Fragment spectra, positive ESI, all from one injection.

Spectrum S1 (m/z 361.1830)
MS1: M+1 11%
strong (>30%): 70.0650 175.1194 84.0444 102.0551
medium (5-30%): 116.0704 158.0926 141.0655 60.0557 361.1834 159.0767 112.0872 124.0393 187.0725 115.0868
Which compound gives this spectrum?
C13H25N6O6+; most likely C13H24N6O6 as [M+H]+. No structure assigned. Estimated probability 1.00. It comes off at 14.2 min. CE 50.
Fragment ions: 361.1834: C13H25N6O6+ (precursor) | 187.0725: C8H7N6+ (C5H18O6 lost) | 175.1194: C6H15N4O2+ (C7H10N2O4 lost) | 159.0767: C6H11N2O3+ | 158.0926: C6H12N3O2+ | 141.0655: C6H9N2O2+ | 124.0393: C6H6NO2+ | 116.0704: C5H10NO2+ | 115.0868: C5H11N2O+ | 112.0872: C5H10N3+ | 102.0551: C4H8NO2+ | 84.0444: C4H6NO+ | 70.0650: C4H8N+
Ranked candidates for C13H24N6O6 [M+H]+: GER, NCC(=O)NC(CCC(=O)O)C(=O)NC(CCCN=C(N)N)C(=O)O, p=0.48 | other, p=0.52

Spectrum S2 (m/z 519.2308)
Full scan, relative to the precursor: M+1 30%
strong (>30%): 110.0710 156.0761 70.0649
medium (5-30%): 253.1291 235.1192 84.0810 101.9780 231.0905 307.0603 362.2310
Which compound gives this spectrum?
C22H31N8O7+; most likely C22H30N8O7 as [M+H]+. No structure assigned. Class: Carboxylic acids and derivatives. Estimated probability 0.98. It comes off at 14.4 min. CE 50.
Fragment ions: 253.1291: C11H17N4O3+ | 235.1192: C11H15N4O2+ | 156.0761: C6H10N3O2+ | 110.0710: C5H8N3+ | 84.0810: C5H10N+ | 70.0649: C4H8N+
Ranked candidates for C22H30N8O7 [M+H]+: NC(Cc1cnc[nH]1)C(=O)NC(CCC(=O)O)C(=O)N1CCCC1C(=O)NC(Cc1cnc[nH]1)C(=O)O (in silico), p=0.08 | NC(CCC(=O)O)C(=O)NC(Cc1cnc[nH]1)C(=O)N1CCCC1C(=O)NC(Cc1cnc[nH]1)C(=O)O (in silico), p=0.05 | NC(CCC(=O)NC(Cc1cnc[nH]1)C(=O)N1CCCC1C(=O)NC(Cc1cnc[nH]1)C(=O)O)C(=O)O (in silico), p=0.03 | other, p=0.84

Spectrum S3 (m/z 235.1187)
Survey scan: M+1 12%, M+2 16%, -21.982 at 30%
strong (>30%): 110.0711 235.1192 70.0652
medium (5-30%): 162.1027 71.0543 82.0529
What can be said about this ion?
The ion is C11H15N4O2+. Estimated probability 1.00. It comes off at 14.1 min. CE 50.
Fragment ions: 235.1192: C11H15N4O2+ (precursor) | 162.1027: C9H12N3+ (C2H3NO2 lost) | 110.0711: C5H8N3+ (C6H7NO2 lost) | 70.0652: C4H8N+ (C7H7N3O2 lost)

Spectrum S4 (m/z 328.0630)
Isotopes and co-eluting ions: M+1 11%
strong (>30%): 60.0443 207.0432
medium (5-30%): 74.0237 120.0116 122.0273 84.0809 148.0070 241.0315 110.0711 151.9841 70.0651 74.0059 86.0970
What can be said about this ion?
C9H18N3O6S2+; most likely C9H17N3O6S2 as [M+H]+. No structure assigned. Class: Carboxylic acids and derivatives. Estimated probability 1.00. It comes off at 14.4 min. CE 50.
Fragment ions: 241.0315: C6H13N2O4S2+ (C3H5NO2 lost) | 207.0432: C6H11N2O4S+ (C3H7NO2S lost) | 151.9841: C3H6NO2S2+ (C6H12N2O4 lost) | 148.0070: C4H6NO3S+ (C5H12N2O3S lost) | 122.0273: C3H8NO2S+ | 120.0116: C3H6NO2S+ | 110.0711: C5H8N3+ | 86.0970: C5H12N+ | 84.0809: C5H10N+ | 74.0237: C2H4NO2+ | 74.0059: C2H4NS+ | 70.0651: C4H8N+ | 60.0443: C2H6NO+
Ranked candidates for C9H17N3O6S2 [M+H]+: NC(CSSCC(NC(=O)C(N)CO)C(=O)O)C(=O)O (in silico), p=0.16 | NC(CSSC(C(=O)C(N)CO)C(N)C(=O)O)C(=O)O, p=0.04 | NC(CSSCC(N)C(=O)NC(CO)C(=O)O)C(=O)O (in silico), p=0.03 | other, p=0.77

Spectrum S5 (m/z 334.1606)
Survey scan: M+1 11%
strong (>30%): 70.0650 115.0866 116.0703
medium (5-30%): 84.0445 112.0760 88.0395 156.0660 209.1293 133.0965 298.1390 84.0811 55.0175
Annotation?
C13H24N3O7+; most likely C13H23N3O7 as [M+H]+. No structure assigned. Estimated probability 0.98. It comes off at 14.1 min. CE 50.
Fragment ions: 298.1390: C13H20N3O5+ (2 H2O lost) | 209.1293: C11H17N2O2+ (C2H7NO5 lost) | 156.0660: C7H10NO3+ (C6H14N2O4 lost) | 133.0965: C5H13N2O2+ | 116.0703: C5H10NO2+ | 115.0866: C5H11N2O+ | 112.0760: C6H10NO+ | 88.0395: C3H6NO2+ | 84.0811: C5H10N+ | 84.0445: C4H6NO+ | 70.0650: C4H8N+ | 55.0175: C3H3O+

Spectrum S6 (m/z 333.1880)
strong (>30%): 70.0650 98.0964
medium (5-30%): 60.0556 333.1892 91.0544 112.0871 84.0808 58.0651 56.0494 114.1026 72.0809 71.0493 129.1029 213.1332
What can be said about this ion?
C12H25N6O5+; most likely C12H24N6O5 as [M+H]+. No structure assigned. Estimated probability 0.94. It comes off at 14.3 min. CE 50.
Fragment ions: 333.1892: C12H25N6O5+ (precursor) | 129.1029: C6H13N2O+ | 114.1026: C5H12N3+ | 112.0871: C5H10N3+ | 98.0964: C6H12N+ | 91.0544: C7H7+ | 84.0808: C5H10N+ | 72.0809: C4H10N+ | 71.0493: C4H7O+ | 70.0650: C4H8N+ | 58.0651: C3H8N+ | 56.0494: C3H6N+
Ranked candidates for C12H24N6O5 [M+H]+: Arg-Thr-Gly, CC(O)C(NC(=O)C(N)CCCN=C(N)N)C(=O)NCC(=O)O, p=0.33 | other, p=0.67

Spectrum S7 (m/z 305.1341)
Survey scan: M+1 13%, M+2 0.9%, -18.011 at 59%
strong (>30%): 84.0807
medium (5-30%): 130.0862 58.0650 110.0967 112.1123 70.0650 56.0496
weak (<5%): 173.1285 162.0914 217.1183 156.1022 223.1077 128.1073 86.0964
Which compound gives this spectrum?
C12H21N2O7+; most likely C12H20N2O7 as [M+H]+. No structure assigned. Class: Carboxylic acids and derivatives. Estimated probability 0.87. It comes off at 14.3 min. CE 50.
Fragment ions: 173.1285: C8H17N2O2+ (C4H4O5 lost) | 162.0914: C10H12NO+ (C2H9NO6 lost) | 130.0862: C6H12NO2+ (C6H9NO5 lost) | 112.1123: C7H14N+ (C5H7NO7 lost) | 110.0967: C7H12N+ (C5H9NO7 lost) | 84.0807: C5H10N+ | 70.0650: C4H8N+ | 58.0650: C3H8N+ | 56.0496: C3H6N+
Ranked candidates for C12H20N2O7 [M+H]+: CC(=O)NC(CCCCNC(CC(=O)O)C(=O)O)C(=O)O, p=0.24 | other, p=0.76

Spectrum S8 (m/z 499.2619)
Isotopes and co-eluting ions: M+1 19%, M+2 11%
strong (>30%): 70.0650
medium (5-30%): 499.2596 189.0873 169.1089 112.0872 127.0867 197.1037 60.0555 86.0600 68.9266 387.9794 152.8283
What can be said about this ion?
C20H35N8O7+; most likely C20H34N8O7 as [M+H]+. No structure assigned. Class: Polypeptides. Estimated probability 0.96. It comes off at 14.5 min. CE 50.
Fragment ions: 499.2596: C20H35N8O7+ (precursor) | 197.1037: C8H13N4O2+ | 169.1089: C7H13N4O+ | 127.0867: C6H11N2O+ | 112.0872: C5H10N3+ | 86.0600: C4H8NO+ | 70.0650: C4H8N+
Ranked candidates for C20H34N8O7 [M+H]+: N=C(N)NCCCC(N)C(=O)NCC(=O)N1CCCC1C(=O)N1CC(O)CC1C(=O)NCC(=O)O (in silico), p=0.15 | other, p=0.85

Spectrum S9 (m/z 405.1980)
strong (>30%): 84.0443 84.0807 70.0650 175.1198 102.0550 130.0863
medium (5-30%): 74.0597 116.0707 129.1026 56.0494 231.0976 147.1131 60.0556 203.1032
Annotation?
C16H29N4O8+; most likely C16H28N4O8 as [M+H]+. No structure assigned. Estimated probability 0.96. It comes off at 14.1 min. CE 50.
Fragment ions: 231.0976: C9H15N2O5+ (C7H14N2O3 lost) | 203.1032: C8H15N2O4+ | 147.1131: C6H15N2O2+ | 130.0863: C6H12NO2+ | 129.1026: C6H13N2O+ | 116.0707: C5H10NO2+ | 102.0550: C4H8NO2+ | 84.0807: C5H10N+ | 84.0443: C4H6NO+ | 74.0597: C3H8NO+ | 70.0650: C4H8N+ | 56.0494: C3H6N+

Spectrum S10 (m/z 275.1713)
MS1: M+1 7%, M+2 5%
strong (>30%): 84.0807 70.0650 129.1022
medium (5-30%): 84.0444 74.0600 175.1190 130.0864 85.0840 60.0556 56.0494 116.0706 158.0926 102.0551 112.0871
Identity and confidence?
The ion is C11H23N4O4+. Estimated probability 1.00. It comes off at 14.2 min. CE 50.
Fragment ions: 175.1190: C6H15N4O2+ (C5H8O2 lost) | 158.0926: C6H12N3O2+ (C5H11NO2 lost) | 130.0864: C6H12NO2+ (C5H11N3O2 lost) | 129.1022: C6H13N2O+ (C5H10N2O3 lost) | 116.0706: C5H10NO2+ (C6H13N3O2 lost) | 112.0871: C5H10N3+ (C6H13NO4 lost) | 102.0551: C4H8NO2+ (C7H15N3O2 lost) | 84.0807: C5H10N+ (C6H13N3O4 lost) | 84.0444: C4H6NO+ (C7H17N3O3 lost) | 74.0600: C3H8NO+ | 70.0650: C4H8N+ | 56.0494: C3H6N+

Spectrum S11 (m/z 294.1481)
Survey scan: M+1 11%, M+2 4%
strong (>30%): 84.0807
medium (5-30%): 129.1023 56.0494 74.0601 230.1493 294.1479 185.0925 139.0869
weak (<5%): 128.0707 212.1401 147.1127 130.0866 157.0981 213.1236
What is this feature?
C11H24N3O4S+; most likely C11H23N3O4S as [M+H]+. No structure assigned. Estimated probability 0.99. It comes off at 14.1 min. CE 50.
Fragment ions: 294.1479: C11H24N3O4S+ (precursor) | 230.1493: C10H20N3O3+ (CH4OS lost) | 212.1401: C10H18N3O2+ (CH6O2S lost) | 185.0925: C8H13N2O3+ (C3H11NOS lost) | 147.1127: C6H15N2O2+ (C5H9NO2S lost) | 139.0869: C7H11N2O+ (C4H13NO3S lost) | 130.0866: C6H12NO2+ (C5H12N2O2S lost) | 129.1023: C6H13N2O+ (C5H11NO3S lost) | 128.0707: C6H10NO2+ (C5H14N2O2S lost) | 84.0807: C5H10N+ | 74.0601: C3H8NO+ | 56.0494: C3H6N+
Ranked candidates for C11H23N3O4S [M+H]+: 2-(2,6-diaminohexanoylamino)-4-methylsulfinylbutanoic acid, CS(=O)CCC(NC(=O)C(N)CCCCN)C(=O)O, p=0.25 | CS(=O)CCC(N)C(=O)NC(CCCCN)C(=O)O (in silico), p=0.06 | other, p=0.69

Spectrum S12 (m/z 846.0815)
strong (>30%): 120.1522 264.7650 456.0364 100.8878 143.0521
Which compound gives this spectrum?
Unknown. It comes off at 14.0 min. CE 50.

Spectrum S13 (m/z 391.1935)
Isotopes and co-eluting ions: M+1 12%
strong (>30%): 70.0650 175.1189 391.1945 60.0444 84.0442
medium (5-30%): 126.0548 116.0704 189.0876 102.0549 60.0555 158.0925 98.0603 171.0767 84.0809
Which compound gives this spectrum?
C14H27N6O7+; most likely C14H26N6O7 as [M+H]+. No structure assigned. Estimated probability 0.99. It comes off at 14.5 min. CE 50.
Fragment ions: 391.1945: C14H27N6O7+ (precursor) | 175.1189: C6H15N4O2+ | 171.0767: C7H11N2O3+ | 158.0925: C6H12N3O2+ | 126.0548: C6H8NO2+ | 116.0704: C5H10NO2+ | 102.0549: C4H8NO2+ | 98.0603: C5H8NO+ | 84.0809: C5H10N+ | 84.0442: C4H6NO+ | 70.0650: C4H8N+ | 60.0444: C2H6NO+
Ranked candidates for C14H26N6O7 [M+H]+: Ser-Glu-Arg, NC(N)=NCCCC(NC(=O)C(CCC(=O)O)NC(=O)C(N)CO)C(=O)O, p=0.48 | Glu-Ser-Arg, NC(N)=NCCCC(NC(=O)C(CO)NC(=O)C(N)CCC(=O)O)C(=O)O, p=0.04 | other, p=0.48

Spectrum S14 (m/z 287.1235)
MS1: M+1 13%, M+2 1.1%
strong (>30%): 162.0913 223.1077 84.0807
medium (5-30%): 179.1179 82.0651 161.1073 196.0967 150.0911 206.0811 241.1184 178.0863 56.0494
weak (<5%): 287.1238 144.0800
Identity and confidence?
The ion is C12H19N2O6+. Estimated probability 0.99. It comes off at 14.3 min. CE 50.
Fragment ions: 287.1238: C12H19N2O6+ (precursor) | 241.1184: C11H17N2O4+ (CH2O2 lost) | 223.1077: C11H15N2O3+ (CH2O2 + H2O lost) | 206.0811: C11H12NO3+ (CH7NO3 lost) | 196.0967: C10H14NO3+ (C2H5NO3 lost) | 179.1179: C10H15N2O+ (C2H4O5 lost) | 178.0863: C10H12NO2+ (C2H7NO4 lost) | 162.0913: C10H12NO+ (C2H7NO5 lost) | 161.1073: C10H13N2+ (C2H6O6 lost) | 150.0911: C9H12NO+ (C3H7NO5 lost) | 144.0800: C10H10N+ (C2H9NO6 lost) | 84.0807: C5H10N+ | 82.0651: C5H8N+ | 56.0494: C3H6N+
Ranked candidates for C12H18N2O6 [M+H]+: NC(CCCCn1c(CO)cc(O)c1C(=O)O)C(=O)O (in silico), p=0.11 | other, p=0.89

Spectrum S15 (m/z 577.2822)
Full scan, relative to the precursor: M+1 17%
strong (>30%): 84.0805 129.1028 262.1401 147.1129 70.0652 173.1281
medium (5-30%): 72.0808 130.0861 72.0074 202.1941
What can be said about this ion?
The ion is C23H41N6O11+. Class: Carboxylic acids and derivatives. Estimated probability 1.00. It comes off at 14.5 min. CE 50.
Fragment ions: 262.1401: C10H20N3O5+ | 173.1281: C8H17N2O2+ | 147.1129: C6H15N2O2+ | 130.0861: C6H12NO2+ | 129.1028: C6H13N2O+ | 84.0805: C5H10N+ | 72.0808: C4H10N+ | 72.0074: C2H2NO2+ | 70.0652: C4H8N+

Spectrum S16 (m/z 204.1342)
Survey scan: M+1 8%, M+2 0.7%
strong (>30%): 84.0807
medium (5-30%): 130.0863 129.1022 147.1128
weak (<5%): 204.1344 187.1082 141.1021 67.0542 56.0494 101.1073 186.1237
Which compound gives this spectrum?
C8H18N3O3+; most likely C8H17N3O3 as [M+H]+. No structure assigned. Estimated probability 0.99. It comes off at 14.3 min. CE 50.
Fragment ions: 204.1344: C8H18N3O3+ (precursor) | 147.1128: C6H15N2O2+ (C2H3NO lost) | 130.0863: C6H12NO2+ (C2H6N2O lost) | 129.1022: C6H13N2O+ (C2H5NO2 lost) | 84.0807: C5H10N+ (C3H8N2O3 lost)
Ranked candidates for C8H17N3O3 [M+H]+: GK dipeptide, NCCCCC(NC(=O)CN)C(=O)O, p=0.51 | lysylglycine, NCCCCC(N)C(=O)NCC(=O)O, p=0.10 | other, p=0.39

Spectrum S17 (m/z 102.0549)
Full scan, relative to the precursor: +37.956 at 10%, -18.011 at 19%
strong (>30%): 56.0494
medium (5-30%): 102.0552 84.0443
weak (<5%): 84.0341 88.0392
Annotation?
The ion is C4H8NO2+. May be an in-source fragment. Estimated probability 1.00. It comes off at 14.1 min. CE 50.
Fragment ions: 102.0552: C4H8NO2+ (precursor) | 84.0443: C4H6NO+ (H2O lost) | 56.0494: C3H6N+ (CH2O2 lost)

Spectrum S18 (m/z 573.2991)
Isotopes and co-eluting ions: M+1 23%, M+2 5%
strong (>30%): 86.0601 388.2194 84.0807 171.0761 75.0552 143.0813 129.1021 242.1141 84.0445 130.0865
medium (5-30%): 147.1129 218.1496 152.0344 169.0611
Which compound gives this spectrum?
C23H41N8O9+; most likely C23H40N8O9 as [M+H]+. No structure assigned. Estimated probability 0.98. It comes off at 14.2 min. CE 50.
Fragment ions: 388.2194: C16H30N5O6+ (C7H11N3O3 lost) | 218.1496: C9H20N3O3+ | 171.0761: C7H11N2O3+ | 169.0611: C7H9N2O3+ | 152.0344: C7H6NO3+ | 147.1129: C6H15N2O2+ | 143.0813: C6H11N2O2+ | 130.0865: C6H12NO2+ | 129.1021: C6H13N2O+ | 86.0601: C4H8NO+ | 84.0807: C5H10N+ | 84.0445: C4H6NO+ | 75.0552: C2H7N2O+
Ranked candidates for C23H40N8O9 [M+H]+: CC(NC(=O)CNC(=O)C1CC(O)CN1C(=O)C(CCC(N)=O)NC(=O)CN)C(=O)NC(CCCCN)C(=O)O (in silico), p=0.19 | other, p=0.81

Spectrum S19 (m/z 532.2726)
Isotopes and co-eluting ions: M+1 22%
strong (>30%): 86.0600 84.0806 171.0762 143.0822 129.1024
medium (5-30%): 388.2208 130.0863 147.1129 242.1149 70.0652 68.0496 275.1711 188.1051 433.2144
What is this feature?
C21H38N7O9+; most likely C21H37N7O9 as [M+H]+. No structure assigned. Estimated probability 0.96. It comes off at 14.2 min. CE 50.
Fragment ions: 275.1711: C11H23N4O4+ | 242.1149: C11H12N7+ | 171.0762: C7H11N2O3+ | 147.1129: C6H15N2O2+ | 143.0822: C6H11N2O2+ | 130.0863: C6H12NO2+ | 129.1024: C6H13N2O+ | 86.0600: C4H8NO+ | 84.0806: C5H10N+ | 70.0652: C4H8N+ | 68.0496: C4H6N+

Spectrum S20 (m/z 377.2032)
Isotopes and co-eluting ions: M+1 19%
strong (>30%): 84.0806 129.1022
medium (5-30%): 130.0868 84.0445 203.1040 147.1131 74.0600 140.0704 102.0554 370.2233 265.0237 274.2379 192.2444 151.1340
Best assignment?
C15H29N4O7+; most likely C15H28N4O7 as [M+H]+. No structure assigned. Estimated probability 0.98. It comes off at 14.3 min. CE 50.
Fragment ions: 147.1131: C6H15N2O2+ | 140.0704: C7H10NO2+ | 130.0868: C6H12NO2+ | 129.1022: C6H13N2O+ | 102.0554: C4H8NO2+ | 84.0806: C5H10N+ | 84.0445: C4H6NO+ | 74.0600: C3H8NO+

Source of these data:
Source: Escherichia coli
Acquired on: Thermo Orbitrap Exploris 240
Sample metadata: material: culture supernatant; strain: clinical isolate; dose: 4x MIC; time: 4 h
Dataset: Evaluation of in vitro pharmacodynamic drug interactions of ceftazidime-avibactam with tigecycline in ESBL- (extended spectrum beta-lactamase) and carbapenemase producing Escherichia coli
